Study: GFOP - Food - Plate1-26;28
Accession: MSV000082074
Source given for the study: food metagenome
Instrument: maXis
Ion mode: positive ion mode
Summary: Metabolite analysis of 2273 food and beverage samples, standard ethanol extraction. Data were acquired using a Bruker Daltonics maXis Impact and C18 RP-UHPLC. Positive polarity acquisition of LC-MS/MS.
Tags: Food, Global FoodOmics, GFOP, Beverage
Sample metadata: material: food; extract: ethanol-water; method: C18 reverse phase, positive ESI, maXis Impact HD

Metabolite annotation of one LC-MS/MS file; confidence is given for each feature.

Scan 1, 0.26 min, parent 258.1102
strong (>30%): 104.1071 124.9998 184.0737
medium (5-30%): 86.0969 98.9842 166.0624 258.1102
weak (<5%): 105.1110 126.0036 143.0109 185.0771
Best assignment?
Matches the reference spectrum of Glycero-3-phosphocholine. Formula C8H20NO6P, ion [M+H]+, structure C[N+](C)(C)CCOP(=O)([O-])OCC(O)CO. Compound class: Glycerophospholipids.

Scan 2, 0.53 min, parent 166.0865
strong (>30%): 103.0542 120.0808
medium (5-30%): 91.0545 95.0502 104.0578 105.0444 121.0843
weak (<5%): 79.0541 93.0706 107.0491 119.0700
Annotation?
Peaks explained: 120.0808 C8H10N+, 103.0542 C8H7+, 93.0706 C7H9+, 91.0545 C7H7+. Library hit: Phenylalanine; C9H11NO2; [M+H]+; NC(Cc1ccccc1)C(=O)O. Stereochemistry is not determined. Class: Organic acids and derivatives / Carboxylic acids and derivatives.

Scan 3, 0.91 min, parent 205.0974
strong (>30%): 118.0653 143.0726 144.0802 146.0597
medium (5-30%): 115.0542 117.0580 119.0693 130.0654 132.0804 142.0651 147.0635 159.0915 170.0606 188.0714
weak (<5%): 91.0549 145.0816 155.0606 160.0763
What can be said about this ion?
Assigned ions: 146.0597 C9H8NO+, 144.0802 C10H10N+, 132.0804 C9H10N+, 118.0653 C8H8N+. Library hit: Tryptophan; C11H12N2O2; [M+H]+; NC(Cc1c[nH]c2ccccc12)C(=O)O. Compound class: Indoles and derivatives.

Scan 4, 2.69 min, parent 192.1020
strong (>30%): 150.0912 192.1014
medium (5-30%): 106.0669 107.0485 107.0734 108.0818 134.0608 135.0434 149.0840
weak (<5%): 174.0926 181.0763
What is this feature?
Assigned ions: 150.0912 C9H12NO+, 134.0608 C8H8NO+, 108.0818 C7H10N+. Composition C11H14NO2+; not identified further. Class: Pyridines and derivatives. (p = 1.00)

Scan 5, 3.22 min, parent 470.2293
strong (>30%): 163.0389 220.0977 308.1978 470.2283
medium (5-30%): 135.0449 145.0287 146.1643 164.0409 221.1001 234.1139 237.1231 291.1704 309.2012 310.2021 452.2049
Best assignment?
[M+H]+ of Di-caffeoyl-spermidine (C25H31N3O6); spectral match. O=C(C=Cc1ccc(O)c(O)c1)NCCCCNCCCNC(=O)C=Cc1ccc(O)c(O)c1

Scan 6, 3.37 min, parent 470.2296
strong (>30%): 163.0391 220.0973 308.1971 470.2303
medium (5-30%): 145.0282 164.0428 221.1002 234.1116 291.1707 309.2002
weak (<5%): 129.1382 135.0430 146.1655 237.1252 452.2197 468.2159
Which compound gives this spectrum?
Characteristic ions: 163.0391 caffeoyl acylium. Level 2: Di-caffeoyl-spermidine | C25H31N3O6 | [M+H]+ | N(CCCCNC(=O)C=Cc1ccc(O)c(O)c1)CCCNC(=O)C=Cc1ccc(O)c(O)c1

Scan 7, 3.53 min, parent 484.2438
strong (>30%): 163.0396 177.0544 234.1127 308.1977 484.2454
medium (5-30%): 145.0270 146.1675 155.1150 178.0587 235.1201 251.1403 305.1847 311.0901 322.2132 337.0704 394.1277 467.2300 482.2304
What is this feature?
Assigned ions: 308.1977 C16H26N3O3+, 234.1127 C13H16NO3+, 177.0544 C10H9O3+, 163.0396 C9H7O3+. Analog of Di-feruloyl-spermidine (COc1cc(C=CC(=O)NCCCCNCCCNC(=O)C=Cc2ccc(O)c(OC)c2)ccc1O); mass difference -14.0157, -CH2. 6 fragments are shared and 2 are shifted. That gives C26H33N3O6 ([M+H]+). The formula is firmer than the structure.

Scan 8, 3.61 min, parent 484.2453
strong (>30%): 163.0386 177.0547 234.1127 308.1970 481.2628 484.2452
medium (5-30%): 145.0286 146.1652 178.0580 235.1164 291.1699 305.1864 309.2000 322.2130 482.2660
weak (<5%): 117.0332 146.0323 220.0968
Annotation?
Fragment formulas: 308.1970 C16H26N3O3+, 234.1127 C13H16NO3+, 177.0547 C10H9O3+, 163.0386 C9H7O3+. Composition C26H34N3O6+; not identified further. (p = 0.91)

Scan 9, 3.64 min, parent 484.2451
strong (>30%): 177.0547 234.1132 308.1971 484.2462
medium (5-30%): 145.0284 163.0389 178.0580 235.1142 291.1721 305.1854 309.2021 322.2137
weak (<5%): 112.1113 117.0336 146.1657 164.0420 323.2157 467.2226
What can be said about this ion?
Fragments: 308.1971 C16H26N3O3+, 305.1854 C17H25N2O3+, 234.1132 C13H16NO3+, 177.0547 C10H9O3+, 163.0389 C9H7O3+, 145.0284 C9H5O2+. Level 3: related to the [M+H]+ ion of Di-feruloyl-spermidine, COc1cc(C=CC(=O)NCCCCNCCCNC(=O)C=Cc2ccc(O)c(OC)c2)ccc1O, with -CH2 (-14.0157 Da). 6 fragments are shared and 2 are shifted. Ion C26H34N3O6+, neutral C26H33N3O6. Reads as one CH2 fewer (demethylated form or lower homolog). The scaffold is a hypothesis.

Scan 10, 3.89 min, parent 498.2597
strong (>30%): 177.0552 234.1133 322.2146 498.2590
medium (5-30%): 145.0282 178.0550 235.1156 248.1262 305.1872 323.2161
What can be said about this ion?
Diagnostic: 177.0552 feruloyl acylium. Putatively Di-feruloyl-spermidine (C27H35N3O6, [M+H]+): c1(O)ccc(C=CC(=O)NCCCNCCCCNC(=O)C=Cc2ccc(O)c(OC)c2)cc1OC. Belongs to Phenols.

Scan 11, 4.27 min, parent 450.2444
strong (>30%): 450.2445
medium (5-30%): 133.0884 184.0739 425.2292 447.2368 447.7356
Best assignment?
Not annotated.

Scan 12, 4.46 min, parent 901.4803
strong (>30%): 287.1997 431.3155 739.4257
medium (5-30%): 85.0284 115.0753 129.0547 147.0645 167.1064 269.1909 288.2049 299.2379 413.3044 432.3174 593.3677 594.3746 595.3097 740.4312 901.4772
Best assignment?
Composition C45H73O18+; not identified further. Class: Steroids and steroid derivatives. (p = 0.97).
Ranked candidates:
CC(CCC1(O)OC2CC3C4CC=C5CC(O)CC(OC6OC(CO)C(O)C(O)C6O)C5(C)C4CCC3(C)C2C1C)COC1OC(CO)C(O)C(O)C1OC1OC(C)C(O)C(O)C1O as [M+H-H2O]+: 0.15
CC(CCC1(O)OC2CC3C4CC=C5CC(O)CC(OC6OC(CO)C(O)C(O)C6OC6OC(C)C(O)C(O)C6O)C5(C)C4CCC3(C)C2C1C)COC1OC(CO)C(O)C(O)C1O as [M+H-H2O]+: 0.09
CC(CCC1(O)OC2CC3C4=CC=C5CC(OC6OC(CO)C(O)C(O)C6OC6OC(C)C(O)C(O)C6O)CCC5(C)C4CCC3(C)C2C1C)COC1OC(CO)C(O)C(O)C1O as [M+H]+: 0.08
CC1CCC2(OC1)OC1CC3C4CC=C5CC(OC6OC(CO)C(O)C(OC7OC(CO)C(O)C(O)C7O)C6OC6OC(C)C(O)C(O)C6O)CC(O)C5(C)C4CCC3(C)C1C2C as [M+H]+: 0.04
CC(CCC1(O)OC2CC3C4CC=C5CC(OC6OC(CO)C(O)C(O)C6OC6OC(C)C(O)C(O)C6O)CC(O)C5(C)C4CCC3(C)C2C1C)COC1OC(CO)C(O)C(O)C1O as [M+H-H2O]+ (in silico): 0.03
not listed: 0.61

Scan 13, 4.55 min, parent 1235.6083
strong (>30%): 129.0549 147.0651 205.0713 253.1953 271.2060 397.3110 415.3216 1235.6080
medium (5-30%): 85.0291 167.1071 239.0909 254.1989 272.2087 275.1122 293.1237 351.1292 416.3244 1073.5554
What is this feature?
Fragment formulas: 253.1953 C19H25+, 147.0651 C6H11O4+. Composition C59H95O27+; not identified further. Class: Steroids and steroid derivatives. (p = 0.97).
Ranked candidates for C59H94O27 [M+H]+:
CC(=O)OCC1OC(OC2CCC3(C)C(=CCC4C3CCC3(C)C4CC4OC(CCC(C)COC5OC(CO)C(O)C(O)C5O)=C(C)C43)C2)C(OC2OC(C)C(O)C(O)C2O)C(OC2OC(C)C(OC3OC(CO)C(O)C(O)C3O)C(O)C2O)C1O: 0.30
not listed: 0.70

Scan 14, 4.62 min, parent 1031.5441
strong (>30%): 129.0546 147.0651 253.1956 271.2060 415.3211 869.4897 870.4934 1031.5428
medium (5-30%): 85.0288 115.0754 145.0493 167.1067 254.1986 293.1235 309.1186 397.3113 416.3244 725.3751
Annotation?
Fragment formulas: 253.1956 C19H25+, 147.0651 C6H11O4+. Composition C51H83O21+; not identified further. (p = 1.00).
Ranked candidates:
Protodioscin, CC(CCC1(O)OC2CC3C4CC=C5CC(OC6OC(CO)C(OC7OC(C)C(O)C(O)C7O)C(O)C6OC6OC(C)C(O)C(O)C6O)CCC5(C)C4CCC3(C)C2C1C)COC1OC(CO)C(O)C(O)C1O as [M+H-H2O]+: 0.29
Pseudoprotodioscin, CC1=C(CCC(C)COC2OC(CO)C(O)C(O)C2O)OC2CC3C4CC=C5CC(OC6OC(CO)C(OC7OC(C)C(O)C(O)C7O)C(O)C6OC6OC(C)C(O)C(O)C6O)CCC5(C)C4CCC3(C)C12 as [M+H]+: 0.06
CC(CCC1(O)OC2CC3C4CC=C5CC(OC6OC(CO)C(O)C(OC7OC(C)C(O)C(O)C7O)C6OC6OC(C)C(O)C(O)C6O)CCC5(C)C4CCC3(C)C2C1C)COC1OC(CO)C(O)C(O)C1O as [M+H-H2O]+: 0.04
not listed: 0.61

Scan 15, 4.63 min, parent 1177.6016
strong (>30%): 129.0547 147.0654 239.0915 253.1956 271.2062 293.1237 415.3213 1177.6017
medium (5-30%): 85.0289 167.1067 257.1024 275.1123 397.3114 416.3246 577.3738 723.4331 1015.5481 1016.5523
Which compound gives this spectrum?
Main product ions: 415.3213 C27H43O3+, 271.2062 C19H27O+, 253.1956 C19H25+, 147.0654 C6H11O4+. Composition C57H93O25+; not identified further. Class: Steroids and steroid derivatives. (p = 0.99).
Ranked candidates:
CC1=C(CCC(C)COC2OC(CO)C(O)C(O)C2O)OC2CC3C4CC=C5CC(OC6OC(CO)C(OC7OC(C)C(OC8OC(C)C(O)C(O)C8O)C(O)C7O)C(O)C6OC6OC(C)C(O)C(O)C6O)CCC5(C)C4CCC3(C)C12 as [M+H]+: 0.30
CC1CCC2(OC1)OC1CC3C4CC=C5CC(OC6OC(CO)C(OC7OC(C)C(OC8OC(C)C(O)C(O)C8OC8OC(CO)C(O)C(O)C8O)C(O)C7O)C(O)C6OC6OC(C)C(O)C(O)C6O)CCC5(C)C4CCC3(C)C1C2C as [M+H]+: 0.16
Dichotomin, CC(CCC1(O)OC2CC3C4CC=C5CC(OC6OC(CO)C(OC7OC(C)C(OC8OC(C)C(O)C(O)C8O)C(O)C7O)C(O)C6OC6OC(C)C(O)C(O)C6O)CCC5(C)C4CCC3(C)C2C1C)COC1OC(CO)C(O)C(O)C1O as [M+H-H2O]+: 0.05
not listed: 0.49

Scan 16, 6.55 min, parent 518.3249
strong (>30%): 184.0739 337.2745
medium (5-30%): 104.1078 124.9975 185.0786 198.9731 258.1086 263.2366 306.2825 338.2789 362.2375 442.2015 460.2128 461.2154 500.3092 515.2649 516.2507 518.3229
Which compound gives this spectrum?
Peaks explained: 337.2745 C21H37O3+, 184.0739 C5H15NO4P+, 104.1078 C5H14NO+. Lipid: LPC 18:3 (C26H48NO7P, [M+H]+).

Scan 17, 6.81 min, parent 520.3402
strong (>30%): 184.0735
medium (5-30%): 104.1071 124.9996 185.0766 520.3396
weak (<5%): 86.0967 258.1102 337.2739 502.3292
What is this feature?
Fragment formulas: 502.3292 C26H49NO6P+, 184.0735 C5H15NO4P+, 124.9996 C2H6O4P+, 104.1071 C5H14NO+. Lipid: LPC 18:2 (C26H50NO7P, [M+H]+).

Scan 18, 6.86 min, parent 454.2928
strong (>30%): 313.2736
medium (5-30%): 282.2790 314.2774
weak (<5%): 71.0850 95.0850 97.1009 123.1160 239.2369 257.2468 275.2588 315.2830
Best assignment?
Main product ions: 313.2736 C19H37O3+, 282.2790 C18H36NO+. Lipid: LPE 16:0 (C21H44NO7P, [M+H]+). The spectrum gives chain length, not branching or attachment site.

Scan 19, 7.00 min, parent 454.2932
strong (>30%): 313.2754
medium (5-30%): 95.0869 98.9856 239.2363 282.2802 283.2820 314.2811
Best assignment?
Fragments: 282.2802 C18H36NO+, 239.2363 C16H31O+. Lipid: LPE 16:0 (C21H44NO7P, [M+H]+).

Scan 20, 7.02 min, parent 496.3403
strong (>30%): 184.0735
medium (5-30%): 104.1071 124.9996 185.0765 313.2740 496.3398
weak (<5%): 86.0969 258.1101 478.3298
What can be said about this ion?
Assigned ions: 478.3298 C24H49NO6P+, 313.2740 C19H37O3+, 184.0735 C5H15NO4P+, 124.9996 C2H6O4P+, 104.1071 C5H14NO+, 86.0969 C5H12N+. Level 3: LPC 16:0 | C24H50NO7P | [M+H]+.

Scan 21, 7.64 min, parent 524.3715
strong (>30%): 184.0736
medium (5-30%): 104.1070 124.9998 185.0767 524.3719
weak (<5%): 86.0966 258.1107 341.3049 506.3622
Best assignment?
Assigned ions: 506.3622 C26H53NO6P+, 341.3049 C21H41O3+, 184.0736 C5H15NO4P+, 124.9998 C2H6O4P+, 104.1070 C5H14NO+. Level 3: LPC 18:0 | C26H54NO7P | [M+H]+. The spectrum gives chain length, not branching or attachment site.

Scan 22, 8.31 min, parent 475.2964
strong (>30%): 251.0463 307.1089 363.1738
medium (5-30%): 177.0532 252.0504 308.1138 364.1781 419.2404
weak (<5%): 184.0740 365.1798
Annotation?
Fragment formulas: 307.1089 C16H20O4P+, 251.0463 C12H12O4P+. C28H44O4P+; most likely C28H43O4P as [M+H]+. No structure assigned. Class: Organic phosphoric acids and derivatives. (p = 0.90).
Ranked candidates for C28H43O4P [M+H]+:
bis(2,4-ditert-butylphenyl) hydrogen phosphate, CC(C)(C)c1ccc(OP(=O)(O)Oc2ccc(C(C)(C)C)cc2C(C)(C)C)c(C(C)(C)C)c1: 0.30
bis(2,6-ditert-butylphenyl) hydrogen phosphate, CC(C)(C)c1cccc(C(C)(C)C)c1OP(=O)(O)Oc1c(C(C)(C)C)cccc1C(C)(C)C: 0.07
CC(C)(C)CC(C)(C)c1ccc(OP(=O)(O)Oc2ccc(C(C)(C)CC(C)(C)C)cc2)cc1: 0.04
bis(3,5-ditert-butylphenyl) hydrogen phosphate, CC(C)(C)c1cc(OP(=O)(O)Oc2cc(C(C)(C)C)cc(C(C)(C)C)c2)cc(C(C)(C)C)c1: 0.03
not listed: 0.56

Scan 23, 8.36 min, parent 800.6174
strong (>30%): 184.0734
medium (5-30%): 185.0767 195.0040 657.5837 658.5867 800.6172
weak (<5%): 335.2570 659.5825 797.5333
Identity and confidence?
Composition C45H87NO8P+; not identified further. Class: Glycerophospholipids. (p = 0.98)

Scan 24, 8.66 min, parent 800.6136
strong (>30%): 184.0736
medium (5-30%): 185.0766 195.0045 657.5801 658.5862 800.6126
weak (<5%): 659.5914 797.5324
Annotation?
Fragments: 657.5801 C43H77O4+, 195.0045 C5H8O6P+, 184.0736 C5H15NO4P+. C45H87NO8P+; most likely C45H86NO8P as [M+H]+. No structure assigned. (p = 0.94)

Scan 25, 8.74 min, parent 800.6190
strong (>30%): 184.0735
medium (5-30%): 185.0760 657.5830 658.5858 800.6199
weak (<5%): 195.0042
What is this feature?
Peaks explained: 657.5830 C43H77O4+, 184.0735 C5H15NO4P+. Composition C45H87NO8P+; not identified further. Class: Glycerophospholipids. (p = 1.00)

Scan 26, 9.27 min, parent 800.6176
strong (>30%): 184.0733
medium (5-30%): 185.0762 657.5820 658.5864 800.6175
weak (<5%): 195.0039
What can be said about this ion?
Composition C45H87NO8P+; not identified further. Class: Glycerophospholipids. (p = 1.00)

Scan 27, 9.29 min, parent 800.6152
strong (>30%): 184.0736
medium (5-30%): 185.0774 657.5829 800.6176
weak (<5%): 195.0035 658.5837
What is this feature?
Main product ions: 657.5829 C43H77O4+, 184.0736 C5H15NO4P+. Composition C45H87NO8P+; not identified further. Class: Glycerophospholipids. (p = 1.00)

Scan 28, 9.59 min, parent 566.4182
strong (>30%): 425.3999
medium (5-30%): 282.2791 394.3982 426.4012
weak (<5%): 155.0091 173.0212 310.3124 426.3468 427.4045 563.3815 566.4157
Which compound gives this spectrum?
Fragments: 425.3999 C27H53O3+, 282.2791 C18H36NO+. lysophosphatidylethanolamine; LPE 24:0; C29H60NO7P; [M+H]+.

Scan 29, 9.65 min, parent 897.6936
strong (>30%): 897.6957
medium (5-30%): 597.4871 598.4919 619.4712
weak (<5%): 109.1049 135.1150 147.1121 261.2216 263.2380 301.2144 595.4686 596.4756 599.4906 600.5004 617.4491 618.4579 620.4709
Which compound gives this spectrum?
Main product ions: 595.4686 C37H64NaO4+, 301.2144 C18H30NaO2+, 263.2380 C18H31O+. C57H94NaO6+; most likely C57H94O6 as [M+Na]+. No structure assigned. (p = 0.92)
